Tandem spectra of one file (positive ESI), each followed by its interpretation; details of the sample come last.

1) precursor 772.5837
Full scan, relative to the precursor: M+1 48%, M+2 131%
86.0971	50 (C5H12N+)
184.0737	999 (C5H15NO4P+)
Assignment: Composition C43H83NO8P+; not identified further. (p = 1.00). Retention time: 637 s. Energy setting: 27.5.

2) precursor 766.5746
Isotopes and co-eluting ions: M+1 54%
86.0972	54 (C5H12N+)
184.0737	999 (C5H15NO4P+)
341.3051	57 (C21H41O3+)
625.5206	44 (C41H69O4+)
Assignment: Composition C44H81NO7P+; not identified further. Likely class: Glycerophospholipids. (p = 1.00). Retention time: 640 s. Energy setting: 27.5.

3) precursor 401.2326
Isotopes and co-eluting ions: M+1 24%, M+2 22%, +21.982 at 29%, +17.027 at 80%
57.0706	46 (C4H9+)
66.0630	88
66.0649	269
80.9485	207
90.9773	38
97.0058	69
97.0090	61
164.9208	64
327.1595	999 (C20H23O4+ (loss of C4H10O))
383.2225	98 (C24H31O4+ (loss of H2O))
Assignment: Likely formula C24H32O5 ([M+H]+, ion C24H33O5+). (p = 0.91). Retention time: 134 s. Energy setting: 27.5.

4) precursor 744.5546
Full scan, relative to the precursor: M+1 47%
86.0971	49 (C5H12N+)
184.0737	999 (C5H15NO4P+)
Assignment: Likely formula C41H78NO8P ([M+H]+, ion C41H79NO8P+). (p = 1.00). Retention time: 561 s. Energy setting: 27.5.

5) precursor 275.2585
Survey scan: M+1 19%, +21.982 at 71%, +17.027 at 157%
57.0708	999 (C4H9+)
71.0863	678 (C5H11+)
80.9486	635
85.1019	520 (C6H13+)
89.0604	660
90.9773	230
97.0081	177
107.0707	724 (C4H11O3+)
140.0709	437
167.1280	168
Assignment: Likely formula C16H34O3 ([M+H]+, ion C16H35O3+). (p = 0.90). Retention time: 163 s. Energy setting: 27.5.
Candidates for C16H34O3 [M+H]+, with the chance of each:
2-(2-dodecoxyethoxy)ethanol, CCCCCCCCCCCCOCCOCCO 0.34
2-[2-(9-methylundecoxy)ethoxy]ethanol, CCC(C)CCCCCCCCOCCOCCO 0.03
other 0.63

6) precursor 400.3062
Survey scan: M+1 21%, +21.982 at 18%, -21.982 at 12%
57.0707	523 (C4H9+)
80.9485	572
89.0604	659
90.9773	338
97.0050	241
97.0084	446
121.0652	491 (C8H9O+)
133.0863	305
165.0914	511 (C10H13O2+)
271.1546	999 (C14H23O5+)
Assignment: Composition C22H42NO5+; not identified further. (p = 1.00). Retention time: 123 s. Energy setting: 27.5.

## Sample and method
Organism or sample type: Homo sapiens
Acquired on: Thermo Q Exactive Orbitrap
This injection: material: Adipocyte spheroids; method: ACN phase; reversed phase C18; positive mode; time: day 6; extract: ACN phase; treatment: adipogenic differentiation cocktail; strain: TERT-hWA
Dataset: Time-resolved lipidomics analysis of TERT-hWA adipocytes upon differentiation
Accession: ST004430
